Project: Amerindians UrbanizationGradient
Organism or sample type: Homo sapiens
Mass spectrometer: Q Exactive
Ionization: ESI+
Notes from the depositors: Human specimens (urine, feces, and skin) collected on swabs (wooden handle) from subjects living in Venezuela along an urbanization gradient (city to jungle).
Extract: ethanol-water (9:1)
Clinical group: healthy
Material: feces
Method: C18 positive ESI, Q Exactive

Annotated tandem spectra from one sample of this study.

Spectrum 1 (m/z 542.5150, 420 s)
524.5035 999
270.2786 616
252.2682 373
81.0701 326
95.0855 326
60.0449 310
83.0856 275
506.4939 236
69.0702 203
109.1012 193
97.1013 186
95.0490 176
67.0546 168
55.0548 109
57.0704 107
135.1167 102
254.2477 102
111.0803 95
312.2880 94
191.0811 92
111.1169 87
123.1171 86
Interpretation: Ion C33H68NO4+, likely [M+H]+ of C33H67NO4; structure open. Class: Sphingolipids. (p = 0.96).
Peak assignments: 524.5035: C33H66NO3+; 506.4939: C33H64NO2+; 312.2880: C19H38NO2+; 270.2786: C17H36NO+; 254.2477: C16H32NO+; 252.2682: C17H34N+; 123.1171: C9H15+; 111.1169: C8H15+; 111.0803: C7H11O+; 109.1012: C8H13+; 97.1013: C7H13+; 95.0855: C7H11+; 95.0490: C6H7O+; 83.0856: C6H11+; 81.0701: C6H9+; 69.0702: C5H9+; 67.0546: C5H7+; 60.0449: C2H6NO+; 57.0704: C4H9+; 55.0548: C4H7+

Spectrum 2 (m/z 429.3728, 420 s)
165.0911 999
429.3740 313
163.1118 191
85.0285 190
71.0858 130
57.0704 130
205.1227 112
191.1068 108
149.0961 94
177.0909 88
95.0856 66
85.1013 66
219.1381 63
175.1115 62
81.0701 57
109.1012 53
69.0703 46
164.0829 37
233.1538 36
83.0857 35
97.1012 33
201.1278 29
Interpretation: The ion is C29H49O2+. Class: Prenol lipids. (p = 0.99).
Peak assignments: 429.3740: C29H49O2+ (precursor); 219.1381: C14H19O2+; 205.1227: C13H17O2+; 191.1068: C12H15O2+; 177.0909: C11H13O2+; 175.1115: C12H15O+; 165.0911: C10H13O2+; 163.1118: C11H15O+; 149.0961: C10H13O+; 109.1012: C8H13+; 95.0856: C7H11+; 85.1013: C6H13+; 85.0285: C4H5O2+; 81.0701: C6H9+; 71.0858: C5H11+; 69.0703: C5H9+; 57.0704: C4H9+

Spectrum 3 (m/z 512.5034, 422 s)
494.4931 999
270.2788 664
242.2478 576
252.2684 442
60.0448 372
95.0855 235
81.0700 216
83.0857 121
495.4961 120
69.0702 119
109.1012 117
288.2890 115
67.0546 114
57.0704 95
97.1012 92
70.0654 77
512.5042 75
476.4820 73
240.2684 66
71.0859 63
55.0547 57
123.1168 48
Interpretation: Ion C32H66NO3+, likely [M+H]+ of C32H65NO3; structure open. Class: Sphingolipids. (p = 0.96).
Peak assignments: 512.5042: C32H66NO3+ (precursor); 494.4931: C32H64NO2+; 476.4820: C32H62NO+; 288.2890: C17H38NO2+; 270.2788: C17H36NO+; 252.2684: C17H34N+; 242.2478: C15H32NO+; 240.2684: C16H34N+; 123.1168: C9H15+; 109.1012: C8H13+; 97.1012: C7H13+; 95.0855: C7H11+; 83.0857: C6H11+; 81.0700: C6H9+; 71.0859: C5H11+; 70.0654: C4H8N+; 69.0702: C5H9+; 67.0546: C5H7+; 60.0448: C2H6NO+; 57.0704: C4H9+; 55.0547: C4H7+

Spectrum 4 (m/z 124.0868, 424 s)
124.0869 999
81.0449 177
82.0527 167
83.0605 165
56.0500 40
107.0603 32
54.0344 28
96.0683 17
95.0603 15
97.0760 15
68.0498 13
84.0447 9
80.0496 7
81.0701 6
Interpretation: The ion is C6H10N3+. (p = 1.00).
Peak assignments: 124.0869: C6H10N3+ (precursor); 107.0603: C6H7N2+; 97.0760: C5H9N2+; 95.0603: C5H7N2+; 83.0605: C4H7N2+; 81.0449: C4H5N2+; 68.0498: C4H6N+; 56.0500: C3H6N+; 54.0344: C3H4N+

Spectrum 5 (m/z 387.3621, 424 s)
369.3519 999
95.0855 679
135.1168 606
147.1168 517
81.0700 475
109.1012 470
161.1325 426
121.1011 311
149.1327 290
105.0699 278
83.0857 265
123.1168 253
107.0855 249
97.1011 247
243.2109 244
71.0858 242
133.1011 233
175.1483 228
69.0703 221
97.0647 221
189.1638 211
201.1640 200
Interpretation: Ion C27H47O+, likely [M+H]+ of C27H46O; structure open. Class: Steroids and steroid derivatives. (p = 0.96).
Structure candidates for C27H46O [M+H]+, most likely first: Cholestan-3-One, CC(C)CCCC(C)C1CCC2C3CCC4CC(=O)CCC4(C)C3CCC12C, p=15%; CC(C)CCCC(C)C1CCC2C3CCC4CC(O)CCC45CC35CCC12C, p=5%; something else, p=80%
Peak assignments: 369.3519: C27H45+; 243.2109: C18H27+; 201.1640: C15H21+; 189.1638: C14H21+; 175.1483: C13H19+; 161.1325: C12H17+; 149.1327: C11H17+; 147.1168: C11H15+; 123.1168: C9H15+; 109.1012: C8H13+; 107.0855: C8H11+; 105.0699: C8H9+; 97.1011: C7H13+; 97.0647: C6H9O+; 95.0855: C7H11+; 83.0857: C6H11+; 81.0700: C6H9+; 71.0858: C5H11+; 69.0703: C5H9+

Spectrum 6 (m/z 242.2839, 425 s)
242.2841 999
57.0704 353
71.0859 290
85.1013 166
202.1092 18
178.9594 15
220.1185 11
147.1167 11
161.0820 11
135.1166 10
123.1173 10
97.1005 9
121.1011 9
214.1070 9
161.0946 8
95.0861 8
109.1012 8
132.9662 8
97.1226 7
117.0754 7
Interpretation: The ion is C16H36N+. Class: Organonitrogen compounds. (p = 1.00).
Peak assignments: 242.2841: C16H36N+ (precursor); 85.1013: C6H13+; 71.0859: C5H11+; 57.0704: C4H9+

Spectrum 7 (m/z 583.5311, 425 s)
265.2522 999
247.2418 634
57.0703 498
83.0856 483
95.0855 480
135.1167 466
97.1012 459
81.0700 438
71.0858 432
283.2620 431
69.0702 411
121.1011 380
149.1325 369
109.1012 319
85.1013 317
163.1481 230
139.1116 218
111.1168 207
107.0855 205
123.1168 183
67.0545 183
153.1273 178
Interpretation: Ion C36H71O5+, likely [M+H]+ of C36H70O5; structure open. Class: Fatty Acyls. (p = 0.91).
Structure candidates for C36H70O5 [M+H]+, most likely first: 12-(12-hydroxyoctadecanoyloxy)octadecanoic acid, CCCCCCC(O)CCCCCCCCCCC(=O)OC(CCCCCC)CCCCCCCCCCC(=O)O, p=16%; 12-(7-hydroxyoctadecanoyloxy)octadecanoic acid, CCCCCCCCCCCC(O)CCCCCC(=O)OC(CCCCCC)CCCCCCCCCCC(=O)O, p=5%; 8-hydroxyoctadecanoyl 8-hydroxyoctadecanoate, CCCCCCCCCCC(O)CCCCCCC(=O)OC(=O)CCCCCCC(O)CCCCCCCCCC, p=3%; something else, p=76%
Peak assignments: 283.2620: C18H35O2+; 265.2522: C18H33O+; 247.2418: C18H31+; 163.1481: C12H19+; 153.1273: C10H17O+; 149.1325: C11H17+; 139.1116: C9H15O+; 123.1168: C9H15+; 111.1168: C8H15+; 109.1012: C8H13+; 107.0855: C8H11+; 97.1012: C7H13+; 95.0855: C7H11+; 85.1013: C6H13+; 83.0856: C6H11+; 81.0700: C6H9+; 71.0858: C5H11+; 69.0702: C5H9+; 67.0545: C5H7+; 57.0703: C4H9+

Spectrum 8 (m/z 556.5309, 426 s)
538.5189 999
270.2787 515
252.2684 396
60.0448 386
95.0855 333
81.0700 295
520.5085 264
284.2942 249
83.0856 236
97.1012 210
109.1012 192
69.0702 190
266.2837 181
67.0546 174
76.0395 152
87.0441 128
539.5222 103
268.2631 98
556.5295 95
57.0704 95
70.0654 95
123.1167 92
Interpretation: Ion C34H70NO4+, likely [M+H]+ of C34H69NO4; structure open. Class: Sphingolipids. (p = 0.97).
Peak assignments: 556.5295: C34H70NO4+ (precursor); 538.5189: C34H68NO3+; 520.5085: C34H66NO2+; 284.2942: C18H38NO+; 270.2787: C17H36NO+; 268.2631: C17H34NO+; 266.2837: C18H36N+; 252.2684: C17H34N+; 123.1167: C9H15+; 109.1012: C8H13+; 97.1012: C7H13+; 95.0855: C7H11+; 87.0441: C4H7O2+; 83.0856: C6H11+; 81.0700: C6H9+; 76.0395: C2H6NO2+; 70.0654: C4H8N+; 69.0702: C5H9+; 67.0546: C5H7+; 60.0448: C2H6NO+; 57.0704: C4H9+

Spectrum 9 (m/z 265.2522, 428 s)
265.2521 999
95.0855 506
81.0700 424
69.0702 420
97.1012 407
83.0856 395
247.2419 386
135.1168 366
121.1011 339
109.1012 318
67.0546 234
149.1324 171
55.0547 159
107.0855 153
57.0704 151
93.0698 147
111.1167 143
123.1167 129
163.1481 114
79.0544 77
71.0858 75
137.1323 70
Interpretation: The ion is C18H33O+. Class: Fatty Acyls. (p = 1.00) May be an in-source fragment of 7.
Peak assignments: 265.2521: C18H33O+ (precursor); 247.2419: C18H31+; 163.1481: C12H19+; 149.1324: C11H17+; 137.1323: C10H17+; 123.1167: C9H15+; 111.1167: C8H15+; 109.1012: C8H13+; 107.0855: C8H11+; 97.1012: C7H13+; 95.0855: C7H11+; 93.0698: C7H9+; 83.0856: C6H11+; 81.0700: C6H9+; 79.0544: C6H7+; 71.0858: C5H11+; 69.0702: C5H9+; 67.0546: C5H7+; 57.0704: C4H9+; 55.0547: C4H7+

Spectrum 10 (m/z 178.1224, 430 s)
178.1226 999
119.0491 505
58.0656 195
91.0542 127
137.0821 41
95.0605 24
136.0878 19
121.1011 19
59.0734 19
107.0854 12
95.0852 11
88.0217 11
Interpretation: The ion is C11H16NO+. Class: Benzene and substituted derivatives. (p = 1.00).
Structure candidates for C11H16NO [M]+, most likely first: (3-formylphenyl)methyl-trimethylazanium, C[N+](C)(C)Cc1cccc(C=O)c1, p=18%; (2-formylphenyl)methyl-trimethylazanium, C[N+](C)(C)Cc1ccccc1C=O, p=18%; trimethyl(phenacyl)azanium, C[N+](C)(C)CC(=O)c1ccccc1, p=16%; (4-formylphenyl)methyl-trimethylazanium, C[N+](C)(C)Cc1ccc(C=O)cc1, p=4%; something else, p=44%
Peak assignments: 178.1226: C11H16NO+ (precursor); 119.0491: C8H7O+; 91.0542: C7H7+; 58.0656: C3H8N+

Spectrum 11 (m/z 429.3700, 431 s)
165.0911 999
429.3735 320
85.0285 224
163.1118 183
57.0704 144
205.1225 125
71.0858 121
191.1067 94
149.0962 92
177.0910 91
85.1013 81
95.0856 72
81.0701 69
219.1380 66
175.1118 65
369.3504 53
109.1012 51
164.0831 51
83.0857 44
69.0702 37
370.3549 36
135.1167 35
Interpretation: The ion is C29H49O2+. Class: Prenol lipids. (p = 0.99).
Structure candidates, most likely first: Cc1c(C)c2c(c(C)c1O)C=CC(C)(CCCC(C)CCCC(C)CCCC(C)C)O2 as [M+H]+, p=12%; Tocopherylquinone, CC1=C(C)C(=O)C(CCC(C)(O)CCCC(C)CCCC(C)CCCC(C)C)=C(C)C1=O as [M+H-H2O]+, p=9%; Cc1c(C)c2c(c(C)c1O)CCC(C)(CCCC(C)CCCC(C)CCCC(C)(C)O)O2 as [M+H-H2O]+, p=4%; 13-hydroxy-alpha-tocopherol, Cc1c(C)c2c(c(C)c1O)CCC(C)(CCCC(C)CCCC(C)CCCC(C)CO)O2 as [M+H-H2O]+, p=3%; something else, p=72%
Peak assignments: 429.3735: C29H49O2+ (precursor); 369.3504: C27H45+; 219.1380: C14H19O2+; 205.1225: C13H17O2+; 191.1067: C12H15O2+; 177.0910: C11H13O2+; 175.1118: C12H15O+; 165.0911: C10H13O2+; 163.1118: C11H15O+; 149.0962: C10H13O+; 109.1012: C8H13+; 95.0856: C7H11+; 85.1013: C6H13+; 85.0285: C4H5O2+; 83.0857: C6H11+; 81.0701: C6H9+; 71.0858: C5H11+; 57.0704: C4H9+

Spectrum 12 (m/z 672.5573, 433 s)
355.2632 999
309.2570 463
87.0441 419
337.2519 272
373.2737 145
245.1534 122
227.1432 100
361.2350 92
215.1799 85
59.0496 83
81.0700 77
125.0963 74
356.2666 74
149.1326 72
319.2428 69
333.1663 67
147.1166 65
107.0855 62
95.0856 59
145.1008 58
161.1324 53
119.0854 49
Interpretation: C42H70O5, [M+NH4]+: *OC1CCC2(C)C(CCC3C2CC(=O)C2(C)C(C(C)CCC(=O)O)CCC32)C1 with * = one 18:1 acyl chain or an isomer (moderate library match).
Peak assignments: 373.2737: C24H37O3+; 355.2632: C24H35O2+; 337.2519: C24H33O+; 319.2428: C24H31+; 309.2570: C23H33+; 245.1534: C16H21O2+; 227.1432: C16H19O+; 215.1799: C16H23+; 161.1324: C12H17+; 149.1326: C11H17+; 147.1166: C11H15+; 145.1008: C11H13+; 125.0963: C8H13O+; 119.0854: C9H11+; 107.0855: C8H11+; 95.0856: C7H11+; 81.0700: C6H9+

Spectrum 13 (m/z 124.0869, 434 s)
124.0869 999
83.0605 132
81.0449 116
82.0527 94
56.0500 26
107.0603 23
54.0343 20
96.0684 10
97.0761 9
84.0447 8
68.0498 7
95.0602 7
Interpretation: The ion is C6H10N3+. (p = 1.00).
Peak assignments: 124.0869: C6H10N3+ (precursor); 107.0603: C6H7N2+; 97.0761: C5H9N2+; 95.0602: C5H7N2+; 83.0605: C4H7N2+; 81.0449: C4H5N2+; 68.0498: C4H6N+; 56.0500: C3H6N+; 54.0343: C3H4N+

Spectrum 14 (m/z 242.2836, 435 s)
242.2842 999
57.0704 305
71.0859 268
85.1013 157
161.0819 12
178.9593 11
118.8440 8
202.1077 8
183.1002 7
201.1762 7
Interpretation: The ion is C16H36N+. Class: Organonitrogen compounds. (p = 1.00).
Peak assignments: 242.2842: C16H36N+ (precursor); 85.1013: C6H13+; 71.0859: C5H11+; 57.0704: C4H9+

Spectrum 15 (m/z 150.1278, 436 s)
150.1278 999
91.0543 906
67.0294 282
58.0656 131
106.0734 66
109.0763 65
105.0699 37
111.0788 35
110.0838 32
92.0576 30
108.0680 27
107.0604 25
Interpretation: The ion is C10H16N+. Class: Benzene and substituted derivatives. (p = 1.00).
Peak assignments: 150.1278: C10H16N+ (precursor); 105.0699: C8H9+; 91.0543: C7H7+; 58.0656: C3H8N+

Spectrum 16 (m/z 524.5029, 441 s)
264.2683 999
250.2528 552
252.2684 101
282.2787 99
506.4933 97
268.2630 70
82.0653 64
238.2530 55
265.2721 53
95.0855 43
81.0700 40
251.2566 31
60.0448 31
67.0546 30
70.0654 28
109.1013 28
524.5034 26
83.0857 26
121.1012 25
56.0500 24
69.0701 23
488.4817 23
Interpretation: Fragments are those of a ceramide. Mass fits Cer 33:1;O2, C33H65NO3, as [M+H]+.
Peak assignments: 524.5034: C33H66NO3+ (precursor); 506.4933: C33H64NO2+; 282.2787: C18H36NO+; 268.2630: C17H34NO+; 264.2683: C18H34N+; 252.2684: C17H34N+; 250.2528: C17H32N+; 238.2530: C16H32N+; 95.0855: C7H11+; 82.0653: C5H8N+

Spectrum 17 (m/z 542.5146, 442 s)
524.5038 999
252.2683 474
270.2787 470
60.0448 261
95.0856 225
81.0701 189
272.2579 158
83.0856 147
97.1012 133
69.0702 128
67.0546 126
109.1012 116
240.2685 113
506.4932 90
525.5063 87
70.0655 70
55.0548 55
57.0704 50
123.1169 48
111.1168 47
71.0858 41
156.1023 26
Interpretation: Ion C33H68NO4+, likely [M+H]+ of C33H67NO4; structure open. Class: Sphingolipids. (p = 0.98).
Peak assignments: 524.5038: C33H66NO3+; 506.4932: C33H64NO2+; 272.2579: C16H34NO2+; 270.2787: C17H36NO+; 252.2683: C17H34N+; 240.2685: C16H34N+; 123.1169: C9H15+; 111.1168: C8H15+; 109.1012: C8H13+; 97.1012: C7H13+; 95.0856: C7H11+; 83.0856: C6H11+; 81.0701: C6H9+; 71.0858: C5H11+; 70.0655: C4H8N+; 69.0702: C5H9+; 67.0546: C5H7+; 60.0448: C2H6NO+; 57.0704: C4H9+; 55.0548: C4H7+

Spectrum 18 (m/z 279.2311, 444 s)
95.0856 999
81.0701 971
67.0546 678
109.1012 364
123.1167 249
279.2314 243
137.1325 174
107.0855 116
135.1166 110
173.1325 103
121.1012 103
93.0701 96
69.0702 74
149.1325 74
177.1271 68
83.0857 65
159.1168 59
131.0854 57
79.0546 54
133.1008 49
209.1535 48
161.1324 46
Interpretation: The ion is C18H31O2+. Class: Fatty Acyls. (p = 1.00).
Peak assignments: 279.2314: C18H31O2+ (precursor); 209.1535: C13H21O2+; 177.1271: C12H17O+; 161.1324: C12H17+; 149.1325: C11H17+; 137.1325: C10H17+; 131.0854: C10H11+; 123.1167: C9H15+; 109.1012: C8H13+; 107.0855: C8H11+; 95.0856: C7H11+; 93.0701: C7H9+; 83.0857: C6H11+; 81.0701: C6H9+; 79.0546: C6H7+; 69.0702: C5H9+; 67.0546: C5H7+

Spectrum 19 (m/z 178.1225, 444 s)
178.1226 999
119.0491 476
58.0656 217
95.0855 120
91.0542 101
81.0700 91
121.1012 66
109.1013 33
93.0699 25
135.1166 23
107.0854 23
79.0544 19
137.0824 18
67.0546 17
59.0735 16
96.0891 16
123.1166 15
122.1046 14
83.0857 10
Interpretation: The ion is C11H16NO+. (p = 1.00).
Structure candidates for C11H16NO [M]+, most likely first: (2-formylphenyl)methyl-trimethylazanium, C[N+](C)(C)Cc1ccccc1C=O, p=16%; trimethyl(phenacyl)azanium, C[N+](C)(C)CC(=O)c1ccccc1, p=9%; (3-formylphenyl)methyl-trimethylazanium, C[N+](C)(C)Cc1cccc(C=O)c1, p=6%; something else, p=69%
Peak assignments: 178.1226: C11H16NO+ (precursor); 119.0491: C8H7O+; 109.1013: C8H13+; 107.0854: C8H11+; 95.0855: C7H11+; 93.0699: C7H9+; 91.0542: C7H7+; 81.0700: C6H9+; 79.0544: C6H7+; 58.0656: C3H8N+

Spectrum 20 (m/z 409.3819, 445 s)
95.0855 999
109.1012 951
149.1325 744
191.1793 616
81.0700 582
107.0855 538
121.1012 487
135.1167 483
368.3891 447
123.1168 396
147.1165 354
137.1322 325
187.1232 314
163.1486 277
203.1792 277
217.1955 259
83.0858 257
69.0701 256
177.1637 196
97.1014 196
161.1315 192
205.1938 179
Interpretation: The ion is C30H49+. (p = 1.00).
Peak assignments: 217.1955: C16H25+; 205.1938: C15H25+; 203.1792: C15H23+; 191.1793: C14H23+; 177.1637: C13H21+; 163.1486: C12H19+; 161.1315: C12H17+; 149.1325: C11H17+; 147.1165: C11H15+; 137.1322: C10H17+; 123.1168: C9H15+; 109.1012: C8H13+; 107.0855: C8H11+; 97.1014: C7H13+; 95.0855: C7H11+; 83.0858: C6H11+; 81.0700: C6H9+; 69.0701: C5H9+

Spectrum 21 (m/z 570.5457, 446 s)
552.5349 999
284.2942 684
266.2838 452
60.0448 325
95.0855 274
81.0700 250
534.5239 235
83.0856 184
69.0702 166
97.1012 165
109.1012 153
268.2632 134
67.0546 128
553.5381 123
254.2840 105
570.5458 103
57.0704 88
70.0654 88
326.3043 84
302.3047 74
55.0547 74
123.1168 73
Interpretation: Ion C35H72NO4+, likely [M+H]+ of C35H71NO4; structure open. Class: Sphingolipids. (p = 0.99).
Peak assignments: 570.5458: C35H72NO4+ (precursor); 552.5349: C35H70NO3+; 534.5239: C35H68NO2+; 326.3043: C20H40NO2+; 302.3047: C18H40NO2+; 284.2942: C18H38NO+; 268.2632: C17H34NO+; 266.2838: C18H36N+; 254.2840: C17H36N+; 123.1168: C9H15+; 109.1012: C8H13+; 97.1012: C7H13+; 95.0855: C7H11+; 83.0856: C6H11+; 81.0700: C6H9+; 70.0654: C4H8N+; 69.0702: C5H9+; 67.0546: C5H7+; 60.0448: C2H6NO+; 57.0704: C4H9+; 55.0547: C4H7+

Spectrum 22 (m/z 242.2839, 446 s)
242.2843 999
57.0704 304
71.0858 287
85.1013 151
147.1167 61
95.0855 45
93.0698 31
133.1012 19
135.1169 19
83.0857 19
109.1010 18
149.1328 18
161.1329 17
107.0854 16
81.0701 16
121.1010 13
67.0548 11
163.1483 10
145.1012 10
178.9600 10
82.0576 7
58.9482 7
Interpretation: The ion is C16H36N+. Class: Organonitrogen compounds. (p = 1.00).
Peak assignments: 242.2843: C16H36N+ (precursor); 85.1013: C6H13+; 83.0857: C6H11+; 71.0858: C5H11+; 57.0704: C4H9+

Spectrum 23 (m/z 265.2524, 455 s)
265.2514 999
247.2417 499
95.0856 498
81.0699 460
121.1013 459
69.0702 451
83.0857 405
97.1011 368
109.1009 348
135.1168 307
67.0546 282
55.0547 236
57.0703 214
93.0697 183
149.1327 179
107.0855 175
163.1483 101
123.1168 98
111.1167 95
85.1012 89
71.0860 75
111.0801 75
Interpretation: The ion is C18H33O+. Class: Fatty Acyls. (p = 1.00).
Peak assignments: 265.2514: C18H33O+ (precursor); 247.2417: C18H31+; 163.1483: C12H19+; 149.1327: C11H17+; 123.1168: C9H15+; 111.1167: C8H15+; 111.0801: C7H11O+; 109.1009: C8H13+; 107.0855: C8H11+; 97.1011: C7H13+; 95.0856: C7H11+; 93.0697: C7H9+; 85.1012: C6H13+; 83.0857: C6H11+; 81.0699: C6H9+; 71.0860: C5H11+; 69.0702: C5H9+; 67.0546: C5H7+; 57.0703: C4H9+; 55.0547: C4H7+

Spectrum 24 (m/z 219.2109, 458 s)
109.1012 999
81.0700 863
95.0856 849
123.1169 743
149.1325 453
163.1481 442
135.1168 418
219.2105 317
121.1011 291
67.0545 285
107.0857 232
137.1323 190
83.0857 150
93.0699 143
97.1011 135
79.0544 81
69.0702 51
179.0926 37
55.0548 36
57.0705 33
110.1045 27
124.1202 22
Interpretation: The ion is C16H27+. (p = 0.92).
Peak assignments: 219.2105: C16H27+ (precursor); 163.1481: C12H19+; 149.1325: C11H17+; 137.1323: C10H17+; 123.1169: C9H15+; 109.1012: C8H13+; 107.0857: C8H11+; 97.1011: C7H13+; 95.0856: C7H11+; 93.0699: C7H9+; 83.0857: C6H11+; 81.0700: C6H9+; 79.0544: C6H7+; 69.0702: C5H9+; 67.0545: C5H7+

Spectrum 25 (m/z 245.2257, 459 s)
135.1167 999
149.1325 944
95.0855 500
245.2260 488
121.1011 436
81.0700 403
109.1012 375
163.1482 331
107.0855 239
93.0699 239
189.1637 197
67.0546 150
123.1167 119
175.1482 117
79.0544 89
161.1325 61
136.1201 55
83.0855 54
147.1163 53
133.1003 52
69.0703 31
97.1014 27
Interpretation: The ion is C18H29+. May be an in-source fragment. (p = 1.00).
Peak assignments: 245.2260: C18H29+ (precursor); 189.1637: C14H21+; 175.1482: C13H19+; 163.1482: C12H19+; 161.1325: C12H17+; 149.1325: C11H17+; 147.1163: C11H15+; 123.1167: C9H15+; 109.1012: C8H13+; 107.0855: C8H11+; 95.0855: C7H11+; 93.0699: C7H9+; 83.0855: C6H11+; 81.0700: C6H9+; 79.0544: C6H7+; 67.0546: C5H7+
